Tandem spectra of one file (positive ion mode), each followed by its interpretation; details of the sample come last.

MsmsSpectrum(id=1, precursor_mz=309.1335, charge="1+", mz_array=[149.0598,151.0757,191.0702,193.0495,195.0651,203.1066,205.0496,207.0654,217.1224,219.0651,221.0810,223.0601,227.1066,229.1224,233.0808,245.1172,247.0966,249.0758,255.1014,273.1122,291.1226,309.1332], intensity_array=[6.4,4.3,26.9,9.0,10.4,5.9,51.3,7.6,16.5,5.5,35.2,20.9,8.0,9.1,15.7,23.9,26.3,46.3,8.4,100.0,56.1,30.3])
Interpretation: Ion C16H21O6+, likely [M+H]+ of C16H20O6; structure open. It comes off at 2.2 min.
Structure candidates for C16H20O6 [M+H]+, most likely first: 3-(2,4-dihydroxypentyl)-6,8-dimethoxyisochromen-1-one, COc1cc(OC)c2c(=O)oc(CC(O)CC(C)O)cc2c1, p=11% | something else, p=89%

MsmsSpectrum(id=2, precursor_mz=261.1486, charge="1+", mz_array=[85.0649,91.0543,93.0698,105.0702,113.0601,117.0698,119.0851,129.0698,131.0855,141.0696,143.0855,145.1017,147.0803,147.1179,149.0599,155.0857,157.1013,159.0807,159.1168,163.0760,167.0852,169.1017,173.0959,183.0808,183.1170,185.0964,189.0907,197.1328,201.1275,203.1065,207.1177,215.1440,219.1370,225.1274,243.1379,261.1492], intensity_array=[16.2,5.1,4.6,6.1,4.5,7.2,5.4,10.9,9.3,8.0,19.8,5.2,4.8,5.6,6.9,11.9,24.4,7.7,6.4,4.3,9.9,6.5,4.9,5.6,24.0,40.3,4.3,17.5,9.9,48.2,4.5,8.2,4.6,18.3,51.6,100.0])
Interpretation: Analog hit: parthenolide | C=C1C(=O)OC2C1CCC(C)=CCCC1(C)OC21 | [M+H]+ | delta +12.0000 | +C. That gives C16H20O3 ([M+H]+). Treat the relationship as a lead only. It comes off at 1.1 min.

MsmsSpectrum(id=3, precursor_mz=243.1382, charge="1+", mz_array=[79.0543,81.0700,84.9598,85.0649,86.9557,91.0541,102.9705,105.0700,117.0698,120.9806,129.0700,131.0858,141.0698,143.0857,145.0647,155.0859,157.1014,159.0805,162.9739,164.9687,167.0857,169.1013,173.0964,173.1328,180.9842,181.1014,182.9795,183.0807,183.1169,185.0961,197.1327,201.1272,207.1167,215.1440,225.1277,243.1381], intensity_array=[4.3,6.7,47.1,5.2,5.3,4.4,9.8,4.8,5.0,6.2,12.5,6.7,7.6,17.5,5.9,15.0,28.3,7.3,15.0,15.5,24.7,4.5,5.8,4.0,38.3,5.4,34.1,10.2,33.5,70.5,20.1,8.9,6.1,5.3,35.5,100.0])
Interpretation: Ion formula C16H19O2+; adduct and structure open. It comes off at 1.1 min.

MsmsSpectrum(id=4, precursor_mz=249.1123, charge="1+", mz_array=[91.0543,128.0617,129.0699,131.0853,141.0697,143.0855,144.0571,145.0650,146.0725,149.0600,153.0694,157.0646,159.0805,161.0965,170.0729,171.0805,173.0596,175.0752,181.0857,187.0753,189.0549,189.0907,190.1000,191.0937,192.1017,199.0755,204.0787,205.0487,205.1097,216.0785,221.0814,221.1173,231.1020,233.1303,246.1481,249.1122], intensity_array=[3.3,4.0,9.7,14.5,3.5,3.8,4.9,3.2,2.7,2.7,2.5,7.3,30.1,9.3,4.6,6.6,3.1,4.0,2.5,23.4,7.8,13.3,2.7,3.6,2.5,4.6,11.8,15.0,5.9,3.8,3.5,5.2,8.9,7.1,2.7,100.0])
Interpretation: Ion formula C14H17O4+; adduct and structure open. It comes off at 1.4 min.

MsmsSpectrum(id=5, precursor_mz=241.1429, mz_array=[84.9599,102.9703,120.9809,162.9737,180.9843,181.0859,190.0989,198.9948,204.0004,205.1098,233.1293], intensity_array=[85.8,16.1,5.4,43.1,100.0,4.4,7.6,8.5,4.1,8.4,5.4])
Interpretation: No annotation. It comes off at 0.8 min.

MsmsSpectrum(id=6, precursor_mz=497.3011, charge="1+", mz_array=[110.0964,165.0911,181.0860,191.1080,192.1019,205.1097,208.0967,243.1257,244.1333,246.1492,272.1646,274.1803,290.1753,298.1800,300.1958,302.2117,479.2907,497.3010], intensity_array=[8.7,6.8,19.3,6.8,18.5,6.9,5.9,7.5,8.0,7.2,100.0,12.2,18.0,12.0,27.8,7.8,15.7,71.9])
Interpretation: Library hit: CCC1C[N+]2([O-])CCc3cc(OC)c(OC)cc3C2CC1CC1NCCc2cc(OC)c(OC)cc21; C29H40N2O5; [M+H]+. It comes off at 0.8 min.

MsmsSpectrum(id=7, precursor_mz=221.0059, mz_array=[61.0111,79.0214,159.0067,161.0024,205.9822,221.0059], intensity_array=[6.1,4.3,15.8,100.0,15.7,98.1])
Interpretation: Unassigned. It comes off at 0.8 min.

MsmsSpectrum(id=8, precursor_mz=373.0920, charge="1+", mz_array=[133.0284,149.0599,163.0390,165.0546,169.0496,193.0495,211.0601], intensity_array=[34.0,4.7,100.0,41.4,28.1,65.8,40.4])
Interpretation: Ion formula C19H17O8+; adduct and structure open. It comes off at 0.9 min.

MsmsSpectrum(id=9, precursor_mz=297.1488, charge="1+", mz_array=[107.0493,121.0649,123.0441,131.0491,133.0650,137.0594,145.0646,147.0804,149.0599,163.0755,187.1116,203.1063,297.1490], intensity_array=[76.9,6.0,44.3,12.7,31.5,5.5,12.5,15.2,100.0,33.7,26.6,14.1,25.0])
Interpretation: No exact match. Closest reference: Knemolic acid C, O=C(O)c1c(O)cccc1CCCCCCc1ccccc1 ([M+H-H2O]+ 281.1536), shifted by +15.9949 (+O). Ion formula C19H21O3+. Treat the relationship as a lead only. It comes off at 2.0 min.

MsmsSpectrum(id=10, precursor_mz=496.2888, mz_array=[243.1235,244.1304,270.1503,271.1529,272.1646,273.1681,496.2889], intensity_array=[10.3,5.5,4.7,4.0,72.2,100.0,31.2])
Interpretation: Unknown. It comes off at 0.8 min.

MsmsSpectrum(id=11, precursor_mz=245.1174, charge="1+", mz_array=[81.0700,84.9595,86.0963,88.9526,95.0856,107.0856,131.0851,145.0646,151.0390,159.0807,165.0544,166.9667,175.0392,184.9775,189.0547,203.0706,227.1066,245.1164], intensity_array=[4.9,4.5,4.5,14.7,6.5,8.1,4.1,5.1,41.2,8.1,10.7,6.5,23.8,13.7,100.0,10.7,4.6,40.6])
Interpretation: Ion formula C15H17O3+; adduct and structure open. It comes off at 0.7 min.

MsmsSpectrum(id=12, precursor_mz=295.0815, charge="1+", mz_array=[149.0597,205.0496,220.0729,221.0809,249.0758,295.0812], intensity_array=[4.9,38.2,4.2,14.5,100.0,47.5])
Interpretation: Ion C14H15O7+, likely [M+H]+ of C14H14O7; structure open. It comes off at 1.4 min.
Structure candidates for C14H14O7 [M+H]+, most likely first: COc1cc(OC)c2c(=O)oc(CC(O)C(=O)O)cc2c1, p=8% | COc1cc2cc(CC(O)C(=O)O)oc(=O)c2cc1OC (in silico), p=3% | something else, p=89%

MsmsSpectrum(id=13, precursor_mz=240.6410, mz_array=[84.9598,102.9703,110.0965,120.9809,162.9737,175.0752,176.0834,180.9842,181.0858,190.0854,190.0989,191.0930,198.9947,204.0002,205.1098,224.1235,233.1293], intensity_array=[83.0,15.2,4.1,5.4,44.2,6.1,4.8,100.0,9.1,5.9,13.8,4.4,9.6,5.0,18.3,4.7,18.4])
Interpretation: No confident match or formula. It comes off at 0.9 min.

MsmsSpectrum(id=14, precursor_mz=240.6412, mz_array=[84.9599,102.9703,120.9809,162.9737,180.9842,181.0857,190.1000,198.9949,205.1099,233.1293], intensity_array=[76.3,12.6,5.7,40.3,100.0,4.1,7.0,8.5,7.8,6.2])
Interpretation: No confident match or formula. It comes off at 1.2 min.

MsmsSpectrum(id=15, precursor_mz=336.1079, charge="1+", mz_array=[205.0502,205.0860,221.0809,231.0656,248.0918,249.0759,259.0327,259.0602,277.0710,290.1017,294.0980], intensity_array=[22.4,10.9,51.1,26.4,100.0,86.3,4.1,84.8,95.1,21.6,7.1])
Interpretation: Ion C16H18NO7+, likely [M+H]+ of C16H17NO7; structure open. Likely class: Carboxylic acids and derivatives. It comes off at 1.2 min.
Structure candidates for C16H17NO7 [M+H]+, most likely first: COc1cc2oc(=O)cc(CC(NC(C)=O)C(=O)O)c2cc1OC (in silico), p=5% | COc1cc(OC)c2c(=O)oc(CC(NC(C)=O)C(=O)O)cc2c1 (in silico), p=5% | something else, p=90%

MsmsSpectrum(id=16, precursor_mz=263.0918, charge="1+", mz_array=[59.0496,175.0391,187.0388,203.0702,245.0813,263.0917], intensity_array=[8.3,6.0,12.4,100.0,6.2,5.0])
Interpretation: Ion C14H15O5+, likely [M+H]+ of C14H14O5; structure open. It comes off at 2.2 min.
Structure candidates for C14H14O5 [M+H]+, most likely first: Khellactone, CC1(C)Oc2ccc3ccc(=O)oc3c2C(O)C1O, p=30% | CC1(C)Oc2c(ccc3ccc(=O)oc23)C(O)C1O, p=13% | CC1(C)Oc2cc3oc(=O)ccc3cc2C(O)C1O, p=6% | CC1(C)Oc2ccc3c(=O)ccoc3c2C(O)C1O, p=5% | something else, p=46%

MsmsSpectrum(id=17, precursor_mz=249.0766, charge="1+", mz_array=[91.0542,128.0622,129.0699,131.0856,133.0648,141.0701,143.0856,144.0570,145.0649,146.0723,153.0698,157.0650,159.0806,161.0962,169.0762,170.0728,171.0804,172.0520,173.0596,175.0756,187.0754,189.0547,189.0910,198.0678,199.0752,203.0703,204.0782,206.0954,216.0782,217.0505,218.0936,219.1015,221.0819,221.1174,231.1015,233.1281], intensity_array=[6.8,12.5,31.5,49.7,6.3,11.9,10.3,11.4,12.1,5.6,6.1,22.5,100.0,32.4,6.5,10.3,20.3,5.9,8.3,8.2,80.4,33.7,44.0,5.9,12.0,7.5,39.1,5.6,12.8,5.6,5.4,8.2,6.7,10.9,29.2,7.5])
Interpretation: Ion formula C13H13O5+; adduct and structure open. It comes off at 1.2 min.

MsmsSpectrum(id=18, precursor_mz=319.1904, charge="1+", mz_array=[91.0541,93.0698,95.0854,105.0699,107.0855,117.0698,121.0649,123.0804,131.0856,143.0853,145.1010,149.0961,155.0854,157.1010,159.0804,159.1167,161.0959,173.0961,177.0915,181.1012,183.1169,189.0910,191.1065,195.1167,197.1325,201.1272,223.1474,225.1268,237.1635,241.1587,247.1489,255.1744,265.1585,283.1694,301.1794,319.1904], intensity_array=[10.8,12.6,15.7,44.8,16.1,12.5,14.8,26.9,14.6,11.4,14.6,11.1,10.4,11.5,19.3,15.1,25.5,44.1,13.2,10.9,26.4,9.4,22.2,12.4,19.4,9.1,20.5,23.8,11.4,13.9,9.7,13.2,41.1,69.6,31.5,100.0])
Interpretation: C19H26O4, [M+H]+: CC12CC(O)C(O)CC1CCC1=C2CC(=O)C2(C)CC(=O)CC12 or an isomer (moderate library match). It comes off at 1.3 min.

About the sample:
MS platform: Q Exactive
Preparation in this study: Natural product library plates analysed by LC-MS/MS, Q Exactive, positive ionisation mode.
Method: Q Exactive, positive mode
Material: natural product library plate
Study: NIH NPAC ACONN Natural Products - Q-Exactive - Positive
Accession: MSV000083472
